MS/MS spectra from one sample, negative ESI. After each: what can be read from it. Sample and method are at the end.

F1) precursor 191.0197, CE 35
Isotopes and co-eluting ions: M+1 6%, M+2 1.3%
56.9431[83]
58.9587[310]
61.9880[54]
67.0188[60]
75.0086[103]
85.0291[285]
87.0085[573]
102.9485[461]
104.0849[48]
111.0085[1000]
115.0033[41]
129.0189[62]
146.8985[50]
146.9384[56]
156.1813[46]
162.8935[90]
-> Best structure, with high confidence: Citric acid, O=C(O)CC(O)(CC(=O)O)C(=O)O (C6H8O7, [M-H]-). RT = 2.5 min.
Ranked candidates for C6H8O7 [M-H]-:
- Citric acid, O=C(O)CC(O)(CC(=O)O)C(=O)O: 0.94
- other: 0.06
Annotated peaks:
- 67.0188 C4H3O- loss of C2H4O6
- 75.0086 C2H3O3- loss of C4H4O4
- 85.0291 C4H5O2- loss of C2H2O5
- 87.0085 C3H3O3- loss of C3H4O4
- 111.0085 C5H3O3- loss of CH4O4
- 115.0033 C4H3O4- loss of C2H4O3
- 129.0189 C5H5O4- loss of CH2O3

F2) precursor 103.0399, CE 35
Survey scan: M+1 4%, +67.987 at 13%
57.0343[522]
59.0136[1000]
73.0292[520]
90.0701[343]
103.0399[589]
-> Composition C4H7O3-; not identified further. RT = 2.7 min.
Annotated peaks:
- 57.0343 C3H5O- loss of CH2O2
- 59.0136 C2H3O2- loss of C2H4O
- 73.0292 C3H5O2- loss of CH2O
- 103.0399 precursor

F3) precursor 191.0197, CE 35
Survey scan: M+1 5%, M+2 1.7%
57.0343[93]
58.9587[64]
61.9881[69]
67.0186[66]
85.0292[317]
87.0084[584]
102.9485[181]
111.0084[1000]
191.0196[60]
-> Citric acid, C6H8O7, [M-H]-, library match (level 2). SMILES C(=O)(O)CC(O)(CC(=O)O)C(=O)O. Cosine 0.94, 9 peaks. RT = 2.1 min.
Annotated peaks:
- 57.0343 C3H5O- loss of C3H2O6
- 67.0186 C4H3O- loss of C2H4O6
- 85.0292 C4H5O2- loss of C2H2O5
- 87.0084 C3H3O3- loss of C3H4O4
- 111.0084 C5H3O3- loss of CH4O4
- 191.0196 precursor

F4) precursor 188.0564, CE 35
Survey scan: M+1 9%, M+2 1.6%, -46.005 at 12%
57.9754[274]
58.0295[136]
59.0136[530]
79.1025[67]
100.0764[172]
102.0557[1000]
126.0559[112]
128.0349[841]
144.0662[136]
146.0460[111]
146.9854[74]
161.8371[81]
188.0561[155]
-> N-acetyl-dl-glutamic acid, C7H11NO5, [M-H]-, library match (level 2). SMILES CC(=O)NC(CCC(=O)O)C(=O)O. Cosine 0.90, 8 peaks. RT = 2.3 min.
Annotated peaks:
- 58.0295 C2H4NO- loss of C5H6O4
- 59.0136 C2H3O2- acetate or sugar cross-ring ion
- 100.0764 C5H10NO- loss of C2O4
- 102.0557 C4H8NO2- loss of C3H2O3
- 126.0559 C6H8NO2- loss of CH2O3
- 128.0349 C5H6NO3- from *CC(NC(C)=O)C(=O)O
- 144.0662 C6H10NO3- loss of CO2
- 146.0460 C5H8NO4- loss of C2H2O
- 188.0561 precursor

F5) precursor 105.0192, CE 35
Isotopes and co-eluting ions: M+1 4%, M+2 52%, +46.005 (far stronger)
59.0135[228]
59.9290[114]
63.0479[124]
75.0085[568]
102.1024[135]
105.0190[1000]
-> Composition C3H5O4-; not identified further. RT = 2.3 min.
Annotated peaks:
- 59.0135 C2H3O2- loss of CH2O2
- 75.0085 C2H3O3- loss of CH2O
- 105.0190 precursor

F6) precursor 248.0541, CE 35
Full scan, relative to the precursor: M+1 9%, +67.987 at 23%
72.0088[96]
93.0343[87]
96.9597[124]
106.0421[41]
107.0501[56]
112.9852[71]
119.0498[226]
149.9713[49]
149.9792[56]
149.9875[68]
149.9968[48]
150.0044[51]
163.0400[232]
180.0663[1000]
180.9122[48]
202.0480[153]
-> Composition C10H11NNaO5-; not identified further. Another ion of the same compound would help confirm this. RT = 2.4 min.
Annotated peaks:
- 72.0088 C2H2NO2- loss of C8H9NaO3
- 93.0343 C6H5O- loss of C4H6NNaO4
- 107.0501 C7H7O- loss of C3H4NNaO4
- 112.9852 C2H2NaO4- loss of C8H9NO
- 119.0498 C8H7O- loss of C2H4NNaO4
- 163.0400 C9H7O3- loss of CH4NNaO2
- 180.0663 C9H10NO3- loss of CHNaO2
- 202.0480 C9H9NNaO3- loss of CH2O2

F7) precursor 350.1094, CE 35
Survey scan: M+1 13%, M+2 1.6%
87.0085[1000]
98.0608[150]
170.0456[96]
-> Ion C13H20NO10-, likely [M-H]- of C13H21NO10; structure open. RT = 2.1 min.
Ranked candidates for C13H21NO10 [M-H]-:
- N-Acetyl-9-O-acetylneuraminic acid, CC(=O)NC1C(O)CC(O)(C(=O)O)OC1C(O)C(O)COC(C)=O: 0.47
- 7-O-Acetyl-N-acetylneuraminic acid, CC(=O)NC1C(O)CC(O)(C(=O)O)OC1C(OC(C)=O)C(O)CO: 0.10
- CC(=O)NC(C(O)CC(=O)C(=O)O)C(O)C(O)C(O)COC(C)=O: 0.05
- CC(=O)NC1C(O)CC(O)(C(=O)O)OC1C(O)C(CO)OC(C)=O: 0.04
- CC(=O)NC1C(OC(C)=O)CC(O)(C(=O)O)OC1C(O)C(O)CO: 0.03
- other: 0.31
Annotated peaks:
- 87.0085 C3H3O3-
- 98.0608 C5H8NO-
- 170.0456 C7H8NO4- loss of C6H12O6

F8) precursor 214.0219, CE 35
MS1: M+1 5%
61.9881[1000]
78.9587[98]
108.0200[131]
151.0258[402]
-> Best ion formula, uncertain: C5H4N5O5-. RT = 2.2 min.
Annotated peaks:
- 108.0200 C4H2N3O- loss of CH2N2O4

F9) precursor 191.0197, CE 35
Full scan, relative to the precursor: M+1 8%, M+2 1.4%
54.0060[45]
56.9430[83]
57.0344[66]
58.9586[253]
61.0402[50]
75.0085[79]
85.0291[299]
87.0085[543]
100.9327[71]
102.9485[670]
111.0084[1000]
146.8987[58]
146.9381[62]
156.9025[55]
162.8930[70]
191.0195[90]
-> Best structure, with high confidence: Citric acid, O=C(O)CC(O)(CC(=O)O)C(=O)O (C6H8O7, [M-H]-). RT = 2.6 min.
Ranked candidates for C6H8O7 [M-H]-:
- Citric acid, O=C(O)CC(O)(CC(=O)O)C(=O)O: 0.95
- other: 0.05
Annotated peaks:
- 57.0344 C3H5O- loss of C3H2O6
- 75.0085 C2H3O3- loss of C4H4O4
- 85.0291 C4H5O2- loss of C2H2O5
- 87.0085 C3H3O3- loss of C3H4O4
- 111.0084 C5H3O3- loss of CH4O4
- 191.0195 precursor

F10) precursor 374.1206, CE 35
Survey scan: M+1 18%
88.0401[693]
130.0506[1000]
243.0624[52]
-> Formula C14H21N3O9 ([M-H]-), rings plus double bonds: 6. No structure assigned. RT = 2.6 min.
Annotated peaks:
- 88.0401 C3H6NO2-
- 130.0506 C5H8NO3-
- 243.0624 C9H11N2O6- loss of C5H9NO3

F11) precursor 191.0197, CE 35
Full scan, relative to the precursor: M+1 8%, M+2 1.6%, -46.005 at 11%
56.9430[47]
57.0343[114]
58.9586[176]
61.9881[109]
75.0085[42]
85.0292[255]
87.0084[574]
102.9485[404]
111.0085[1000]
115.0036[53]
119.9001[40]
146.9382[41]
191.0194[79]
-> [M-H]-, C6H8O7, O=C(O)CC(O)(CC(=O)O)C(=O)O, Citric acid [level 2]. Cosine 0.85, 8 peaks. RT = 2.4 min.
Annotated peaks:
- 57.0343 C3H5O- loss of C3H2O6
- 85.0292 C4H5O2- loss of C2H2O5
- 87.0084 C3H3O3- loss of C3H4O4
- 111.0085 C5H3O3- loss of CH4O4
- 191.0194 precursor

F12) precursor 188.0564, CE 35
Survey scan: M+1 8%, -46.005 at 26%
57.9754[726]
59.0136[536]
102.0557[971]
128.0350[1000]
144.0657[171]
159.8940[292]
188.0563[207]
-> Composition C7H10NO5-; not identified further. Likely class: Carboxylic acids and derivatives. RT = 2.4 min.
Annotated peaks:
- 59.0136 C2H3O2- loss of C5H7NO3
- 102.0557 C4H8NO2- loss of C3H2O3
- 128.0350 C5H6NO3- loss of C2H4O2
- 144.0657 C6H10NO3- loss of CO2
- 188.0563 precursor

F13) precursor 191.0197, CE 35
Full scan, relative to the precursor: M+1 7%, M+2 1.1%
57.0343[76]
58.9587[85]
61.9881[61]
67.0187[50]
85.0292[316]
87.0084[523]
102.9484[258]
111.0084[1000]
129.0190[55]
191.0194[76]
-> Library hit: Citric acid; C6H8O7; [M-H]-; O=C(O)CC(O)(CC(=O)O)C(=O)O. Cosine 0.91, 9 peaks. RT = 2.2 min.
Annotated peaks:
- 57.0343 C3H5O- loss of C3H2O6
- 67.0187 C4H3O- loss of C2H4O6
- 85.0292 C4H5O2- loss of C2H2O5
- 87.0084 C3H3O3- loss of C3H4O4
- 111.0084 C5H3O3- loss of CH4O4
- 129.0190 C5H5O4- loss of CH2O3
- 191.0194 precursor

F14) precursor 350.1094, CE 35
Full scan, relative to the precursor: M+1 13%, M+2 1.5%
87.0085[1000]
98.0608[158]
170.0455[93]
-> Ion C13H20NO10-, likely [M-H]- of C13H21NO10; structure open. RT = 2.5 min.
Ranked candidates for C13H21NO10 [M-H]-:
- N-Acetyl-9-O-acetylneuraminic acid, CC(=O)NC1C(O)CC(O)(C(=O)O)OC1C(O)C(O)COC(C)=O: 0.47
- 7-O-Acetyl-N-acetylneuraminic acid, CC(=O)NC1C(O)CC(O)(C(=O)O)OC1C(OC(C)=O)C(O)CO: 0.10
- CC(=O)NC(C(O)CC(=O)C(=O)O)C(O)C(O)C(O)COC(C)=O: 0.05
- CC(=O)NC1C(O)CC(O)(C(=O)O)OC1C(O)C(CO)OC(C)=O: 0.04
- CC(=O)NC1C(OC(C)=O)CC(O)(C(=O)O)OC1C(O)C(O)CO: 0.03
- other: 0.31
Annotated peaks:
- 87.0085 C3H3O3-
- 98.0608 C5H8NO-
- 170.0455 C7H8NO4- loss of C6H12O6

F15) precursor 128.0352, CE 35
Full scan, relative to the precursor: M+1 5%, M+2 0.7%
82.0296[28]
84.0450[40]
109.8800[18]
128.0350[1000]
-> Composition C5H6NO3-; not identified further. RT = 2.2 min.
Annotated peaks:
- 82.0296 C4H4NO- loss of CH2O2
- 84.0450 C4H6NO- loss of CO2
- 128.0350 precursor

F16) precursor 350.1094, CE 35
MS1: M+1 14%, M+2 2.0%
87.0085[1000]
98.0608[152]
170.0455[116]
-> Ion C13H20NO10-, likely [M-H]- of C13H21NO10; structure open. RT = 2.3 min.
Ranked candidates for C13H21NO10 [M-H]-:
- N-Acetyl-9-O-acetylneuraminic acid, CC(=O)NC1C(O)CC(O)(C(=O)O)OC1C(O)C(O)COC(C)=O: 0.47
- 7-O-Acetyl-N-acetylneuraminic acid, CC(=O)NC1C(O)CC(O)(C(=O)O)OC1C(OC(C)=O)C(O)CO: 0.10
- CC(=O)NC(C(O)CC(=O)C(=O)O)C(O)C(O)C(O)COC(C)=O: 0.05
- CC(=O)NC1C(O)CC(O)(C(=O)O)OC1C(O)C(CO)OC(C)=O: 0.04
- CC(=O)NC1C(OC(C)=O)CC(O)(C(=O)O)OC1C(O)C(O)CO: 0.03
- other: 0.31
Annotated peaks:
- 87.0085 C3H3O3-
- 98.0608 C5H8NO-
- 170.0455 C7H8NO4- loss of C6H12O6

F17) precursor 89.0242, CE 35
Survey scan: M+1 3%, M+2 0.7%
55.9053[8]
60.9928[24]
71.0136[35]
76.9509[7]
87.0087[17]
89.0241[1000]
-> Ion C3H5O3-, likely [M-H]- of C3H6O3; structure open. RT = 2.5 min.
Ranked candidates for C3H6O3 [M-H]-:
- Dihydroxyacetone, O=C(CO)CO: 0.35
- Lactic acid, CC(O)C(=O)O: 0.04
- Glyceraldehyde, O=CC(O)CO: 0.03
- other: 0.58
Annotated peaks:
- 60.9928 CHO3- loss of C2H4
- 71.0136 C3H3O2- loss of H2O
- 89.0241 precursor

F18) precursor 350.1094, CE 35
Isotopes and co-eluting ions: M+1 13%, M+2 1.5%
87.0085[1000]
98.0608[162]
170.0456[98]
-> Ion C13H20NO10-, likely [M-H]- of C13H21NO10; structure open. RT = 2.6 min.
Ranked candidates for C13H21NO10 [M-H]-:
- N-Acetyl-9-O-acetylneuraminic acid, CC(=O)NC1C(O)CC(O)(C(=O)O)OC1C(O)C(O)COC(C)=O: 0.47
- 7-O-Acetyl-N-acetylneuraminic acid, CC(=O)NC1C(O)CC(O)(C(=O)O)OC1C(OC(C)=O)C(O)CO: 0.10
- CC(=O)NC(C(O)CC(=O)C(=O)O)C(O)C(O)C(O)COC(C)=O: 0.05
- CC(=O)NC1C(O)CC(O)(C(=O)O)OC1C(O)C(CO)OC(C)=O: 0.04
- CC(=O)NC1C(OC(C)=O)CC(O)(C(=O)O)OC1C(O)C(O)CO: 0.03
- other: 0.31
Annotated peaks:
- 87.0085 C3H3O3-
- 98.0608 C5H8NO-
- 170.0456 C7H8NO4- loss of C6H12O6

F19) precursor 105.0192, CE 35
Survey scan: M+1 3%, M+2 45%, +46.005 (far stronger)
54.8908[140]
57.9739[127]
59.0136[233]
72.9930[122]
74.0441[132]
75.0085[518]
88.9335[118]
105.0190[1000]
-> Composition C3H5O4-; not identified further. RT = 2.4 min.
Annotated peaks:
- 59.0136 C2H3O2- loss of CH2O2
- 72.9930 C2HO3- loss of CH4O
- 75.0085 C2H3O3- loss of CH2O
- 105.0190 precursor

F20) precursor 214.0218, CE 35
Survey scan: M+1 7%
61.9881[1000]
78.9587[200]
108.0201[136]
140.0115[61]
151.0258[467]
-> Best ion formula, uncertain: C5H4N5O5-. RT = 2.4 min.
Annotated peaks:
- 108.0201 C4H2N3O- loss of CH2N2O4

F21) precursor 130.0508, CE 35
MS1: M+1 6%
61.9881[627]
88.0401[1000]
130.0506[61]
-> Composition C5H8NO3-; not identified further. RT = 2.3 min.
Annotated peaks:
- 88.0401 C3H6NO2- loss of C2H2O
- 130.0506 precursor

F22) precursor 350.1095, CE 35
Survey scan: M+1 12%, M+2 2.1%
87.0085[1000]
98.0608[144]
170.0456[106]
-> Ion C13H20NO10-, likely [M-H]- of C13H21NO10; structure open. Likely class: Organooxygen compounds. RT = 2.2 min.
Ranked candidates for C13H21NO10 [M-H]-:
- N-Acetyl-9-O-acetylneuraminic acid, CC(=O)NC1C(O)CC(O)(C(=O)O)OC1C(O)C(O)COC(C)=O: 0.47
- 7-O-Acetyl-N-acetylneuraminic acid, CC(=O)NC1C(O)CC(O)(C(=O)O)OC1C(OC(C)=O)C(O)CO: 0.10
- CC(=O)NC(C(O)CC(=O)C(=O)O)C(O)C(O)C(O)COC(C)=O: 0.05
- CC(=O)NC1C(O)CC(O)(C(=O)O)OC1C(O)C(CO)OC(C)=O: 0.04
- CC(=O)NC1C(OC(C)=O)CC(O)(C(=O)O)OC1C(O)C(O)CO: 0.03
- other: 0.31
Annotated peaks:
- 87.0085 C3H3O3-
- 98.0608 C5H8NO-
- 170.0456 C7H8NO4- loss of C6H12O6

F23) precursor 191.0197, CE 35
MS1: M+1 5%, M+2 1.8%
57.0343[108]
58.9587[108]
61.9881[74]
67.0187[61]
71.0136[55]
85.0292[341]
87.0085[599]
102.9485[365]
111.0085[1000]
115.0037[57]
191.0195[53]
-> Putatively Citric acid (C6H8O7, [M-H]-): O=C(O)CC(O)(CC(=O)O)C(=O)O. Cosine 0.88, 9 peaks. RT = 2.3 min.
Annotated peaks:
- 57.0343 C3H5O- loss of C3H2O6
- 67.0187 C4H3O- loss of C2H4O6
- 85.0292 C4H5O2- loss of C2H2O5
- 87.0085 C3H3O3- loss of C3H4O4
- 111.0085 C5H3O3- loss of CH4O4
- 191.0195 precursor

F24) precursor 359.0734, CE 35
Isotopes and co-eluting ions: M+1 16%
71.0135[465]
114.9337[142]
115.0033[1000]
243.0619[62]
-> Best ion formula, uncertain: C13H15N2O10-. RT = 2.5 min.
Annotated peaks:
- 71.0135 C3H3O2-
- 115.0033 C4H3O4-
- 243.0619 C9H11N2O6- loss of C4H4O4

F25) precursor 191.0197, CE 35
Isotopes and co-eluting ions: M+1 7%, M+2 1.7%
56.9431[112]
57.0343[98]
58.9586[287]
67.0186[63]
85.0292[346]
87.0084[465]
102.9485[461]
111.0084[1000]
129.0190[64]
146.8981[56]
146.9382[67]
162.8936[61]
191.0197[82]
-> C6H8O7, seen as [M-H]-. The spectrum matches Citric acid, O=C(O)CC(O)(CC(=O)O)C(=O)O (MSI level 2). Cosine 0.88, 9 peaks. RT = 2.6 min.
Annotated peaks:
- 57.0343 C3H5O- loss of C3H2O6
- 67.0186 C4H3O- loss of C2H4O6
- 85.0292 C4H5O2- loss of C2H2O5
- 87.0084 C3H3O3- loss of C3H4O4
- 111.0084 C5H3O3- loss of CH4O4
- 129.0190 C5H5O4- loss of CH2O3
- 191.0197 precursor

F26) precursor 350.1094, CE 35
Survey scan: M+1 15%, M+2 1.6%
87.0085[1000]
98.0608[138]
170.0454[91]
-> Ion C13H20NO10-, likely [M-H]- of C13H21NO10; structure open. RT = 2.7 min.
Ranked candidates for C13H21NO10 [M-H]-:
- N-Acetyl-9-O-acetylneuraminic acid, CC(=O)NC1C(O)CC(O)(C(=O)O)OC1C(O)C(O)COC(C)=O: 0.47
- 7-O-Acetyl-N-acetylneuraminic acid, CC(=O)NC1C(O)CC(O)(C(=O)O)OC1C(OC(C)=O)C(O)CO: 0.10
- CC(=O)NC(C(O)CC(=O)C(=O)O)C(O)C(O)C(O)COC(C)=O: 0.05
- CC(=O)NC1C(O)CC(O)(C(=O)O)OC1C(O)C(CO)OC(C)=O: 0.04
- CC(=O)NC1C(OC(C)=O)CC(O)(C(=O)O)OC1C(O)C(O)CO: 0.03
- other: 0.31
Annotated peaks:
- 87.0085 C3H3O3-
- 98.0608 C5H8NO-
- 170.0454 C7H8NO4- loss of C6H12O6

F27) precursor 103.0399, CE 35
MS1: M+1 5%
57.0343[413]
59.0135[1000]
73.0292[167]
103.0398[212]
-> Composition C4H7O3-; not identified further. RT = 2.5 min.
Annotated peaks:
- 57.0343 C3H5O- loss of CH2O2
- 59.0135 C2H3O2- loss of C2H4O
- 73.0292 C3H5O2- loss of CH2O
- 103.0398 precursor

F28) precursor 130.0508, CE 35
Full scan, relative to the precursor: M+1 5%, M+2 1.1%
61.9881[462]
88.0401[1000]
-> Composition C5H8NO3-; not identified further. Likely class: Carboxylic acids and derivatives. RT = 2.7 min.
Annotated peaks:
- 88.0401 C3H6NO2- loss of C2H2O

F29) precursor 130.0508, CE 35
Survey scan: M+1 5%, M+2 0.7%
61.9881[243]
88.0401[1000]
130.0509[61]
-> Composition C5H8NO3-; not identified further. Likely class: Carboxylic acids and derivatives. RT = 2.6 min.
Annotated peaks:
- 88.0401 C3H6NO2- loss of C2H2O
- 130.0509 precursor

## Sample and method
Sample origin: Homo sapiens
MS platform: Thermo Fusion Tribrid Orbitrap
Preparation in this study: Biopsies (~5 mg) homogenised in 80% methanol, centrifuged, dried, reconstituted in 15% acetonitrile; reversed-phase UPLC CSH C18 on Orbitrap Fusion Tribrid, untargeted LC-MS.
Sample: treatment: before FMT-AID; clinical group: ulcerative colitis; material: colon biopsy; sample source: Biopsy; factor: Pre-FMT
Project: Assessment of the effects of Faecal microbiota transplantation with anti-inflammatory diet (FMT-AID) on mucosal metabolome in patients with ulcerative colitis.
